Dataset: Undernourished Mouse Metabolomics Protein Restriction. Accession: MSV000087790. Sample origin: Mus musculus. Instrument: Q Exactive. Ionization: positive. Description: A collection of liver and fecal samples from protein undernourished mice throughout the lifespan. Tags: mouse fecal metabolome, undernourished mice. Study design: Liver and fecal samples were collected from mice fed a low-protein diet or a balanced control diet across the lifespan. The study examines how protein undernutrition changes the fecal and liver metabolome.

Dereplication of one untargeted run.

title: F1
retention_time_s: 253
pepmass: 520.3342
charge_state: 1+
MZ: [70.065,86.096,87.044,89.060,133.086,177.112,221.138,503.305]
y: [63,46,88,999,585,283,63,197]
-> Composition C22H50NO12+; not identified further. Class: Organooxygen compounds.
Peaks: m/z 87.044 C4H7O2+ | m/z 89.060 C4H9O2+ | m/z 133.086 C6H13O3+ | m/z 177.112 C8H17O4+ | m/z 221.138 C10H21O5+ | m/z 503.305 C22H47O12+ loss of NH3

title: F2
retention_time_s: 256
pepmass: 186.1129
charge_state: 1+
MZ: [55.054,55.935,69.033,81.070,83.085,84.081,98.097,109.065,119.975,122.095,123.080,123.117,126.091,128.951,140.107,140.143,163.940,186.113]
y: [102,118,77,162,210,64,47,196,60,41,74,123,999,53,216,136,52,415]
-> Likely formula C9H15NO3 ([M+H]+, ion C9H16NO3+).
Peaks: m/z 55.054 C4H7+ | m/z 69.033 C4H5O+ | m/z 81.070 C6H9+ | m/z 83.085 C6H11+ | m/z 84.081 C5H10N+ | m/z 98.097 C6H12N+ loss of C3H4O3 | m/z 109.065 C7H9O+ loss of C2H7NO2 | m/z 122.095 C8H12N+ loss of CH2O2 + H2O | m/z 123.080 C8H11O+ loss of CH5NO2 | m/z 126.091 C7H12NO+ loss of C2H4O2 | m/z 140.107 C8H14NO+ loss of CH2O2 | m/z 186.113 precursor

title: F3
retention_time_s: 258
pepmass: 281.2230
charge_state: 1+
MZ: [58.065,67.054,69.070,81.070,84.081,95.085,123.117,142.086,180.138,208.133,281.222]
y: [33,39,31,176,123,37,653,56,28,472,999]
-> Likely formula C16H28N2O2 ([M+H]+, ion C16H29N2O2+).
Peaks: m/z 58.065 C3H8N+ | m/z 67.054 C5H7+ | m/z 69.070 C5H9+ | m/z 81.070 C6H9+ | m/z 84.081 C5H10N+ | m/z 95.085 C7H11+ | m/z 123.117 C9H15+ | m/z 142.086 C7H12NO2+ | m/z 180.138 C11H18NO+ | m/z 208.133 C12H18NO2+ loss of C4H11N | m/z 281.222 precursor
Possible structures for C16H28N2O2 [M+H]+ (probability): CC(C)C1CC(=O)N(C2CC(C)(C)NC(C)(C)C2)C1=O, p=23% | CCCC1CC(=O)N(C2CC(C)(C)NC(C)(C)C2)C1=O, p=8% | none of these, p=69%

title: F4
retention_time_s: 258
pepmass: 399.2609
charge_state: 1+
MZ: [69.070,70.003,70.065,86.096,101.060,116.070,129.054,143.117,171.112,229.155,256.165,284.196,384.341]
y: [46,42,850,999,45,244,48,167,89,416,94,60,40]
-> Likely formula C19H34N4O5 ([M+H]+, ion C19H35N4O5+).
Peaks: m/z 69.070 C5H9+ | m/z 70.065 C4H8N+ | m/z 86.096 C5H12N+ | m/z 101.060 C5H9O2+ | m/z 116.070 C5H10NO2+ | m/z 129.054 C6H9O3+ | m/z 143.117 C7H15N2O+ | m/z 171.112 C8H15N2O2+ | m/z 229.155 C11H21N2O3+ | m/z 256.165 C12H22N3O3+ | m/z 284.196 C14H26N3O3+
Possible structures for C19H34N4O5 [M+H]+ (probability): CCC(C)C(NC(=O)CN)C(=O)NC(C(=O)N1CCCC1C(=O)O)C(C)CC (in silico), p=7% | CCC(C)C(NC(=O)CN)C(=O)NC(CC(C)C)C(=O)N1CCCC1C(=O)O (in silico), p=6% | none of these, p=87%

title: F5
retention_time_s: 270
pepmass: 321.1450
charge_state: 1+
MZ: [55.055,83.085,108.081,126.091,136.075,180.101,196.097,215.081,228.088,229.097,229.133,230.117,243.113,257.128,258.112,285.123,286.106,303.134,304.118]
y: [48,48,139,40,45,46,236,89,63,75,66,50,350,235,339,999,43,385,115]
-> Tentative composition C16H21N2O5+.
Peaks: m/z 55.055 C4H7+ | m/z 83.085 C6H11+ | m/z 108.081 C7H10N+ | m/z 126.091 C7H12NO+ | m/z 136.075 C8H10NO+ | m/z 180.101 C10H14NO2+ | m/z 196.097 C10H14NO3+ | m/z 215.081 C12H11N2O2+ | m/z 229.097 C13H13N2O2+ loss of C3H8O3 | m/z 229.133 C14H17N2O+ loss of C2H4O4 | m/z 230.117 C14H16NO2+ loss of C2H5NO3 | m/z 243.113 C14H15N2O2+ loss of C2H6O3 | m/z 257.128 C15H17N2O2+ loss of CH2O2 + H2O | m/z 258.112 C15H16NO3+ loss of CH5NO2 | m/z 285.123 C16H17N2O3+ loss of 2 H2O | m/z 286.106 C16H16NO4+ loss of H2O + NH3 | m/z 303.134 C16H19N2O4+ loss of H2O | m/z 304.118 C16H18NO5+ loss of NH3

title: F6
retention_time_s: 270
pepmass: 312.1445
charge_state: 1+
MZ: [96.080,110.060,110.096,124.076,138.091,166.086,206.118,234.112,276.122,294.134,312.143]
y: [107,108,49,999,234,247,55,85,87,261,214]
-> Composition C15H22NO6+; not identified further.
Peaks: m/z 96.080 C6H10N+ | m/z 110.060 C6H8NO+ | m/z 110.096 C7H12N+ | m/z 124.076 C7H10NO+ | m/z 138.091 C8H12NO+ | m/z 166.086 C9H12NO2+ | m/z 206.118 C12H16NO2+ | m/z 234.112 C13H16NO3+ loss of C2H6O3 | m/z 276.122 C15H18NO4+ loss of 2 H2O | m/z 294.134 C15H20NO5+ loss of H2O | m/z 312.143 precursor

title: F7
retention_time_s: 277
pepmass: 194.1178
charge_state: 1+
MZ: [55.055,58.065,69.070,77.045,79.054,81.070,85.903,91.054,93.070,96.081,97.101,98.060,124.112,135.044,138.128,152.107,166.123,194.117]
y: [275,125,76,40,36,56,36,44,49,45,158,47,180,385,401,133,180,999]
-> Composition C11H16NO2+; not identified further.
Peaks: m/z 55.055 C4H7+ | m/z 58.065 C3H8N+ | m/z 69.070 C5H9+ | m/z 79.054 C6H7+ | m/z 81.070 C6H9+ | m/z 91.054 C7H7+ | m/z 93.070 C7H9+ | m/z 96.081 C6H10N+ loss of C5H6O2 | m/z 97.101 C7H13+ loss of C4H3NO2 | m/z 98.060 C5H8NO+ loss of C6H8O | m/z 124.112 C8H14N+ loss of C3H2O2 | m/z 135.044 C8H7O2+ loss of C3H9N | m/z 138.128 C9H16N+ loss of C2O2 | m/z 152.107 C9H14NO+ loss of C2H2O | m/z 166.123 C10H16NO+ loss of CO | m/z 194.117 precursor

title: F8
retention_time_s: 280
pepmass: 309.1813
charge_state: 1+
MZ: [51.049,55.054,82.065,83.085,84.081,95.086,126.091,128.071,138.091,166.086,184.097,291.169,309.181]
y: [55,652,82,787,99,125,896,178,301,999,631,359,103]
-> C16H25N2O4+ fits the precursor and fragments; [M+H]+ of C16H24N2O4. Structure not assigned.
Peaks: m/z 55.054 C4H7+ | m/z 82.065 C5H8N+ | m/z 83.085 C6H11+ | m/z 84.081 C5H10N+ | m/z 95.086 C7H11+ | m/z 126.091 C7H12NO+ | m/z 128.071 C6H10NO2+ | m/z 138.091 C8H12NO+ | m/z 166.086 C9H12NO2+ | m/z 184.097 C9H14NO3+ | m/z 291.169 C16H23N2O3+ loss of H2O | m/z 309.181 precursor
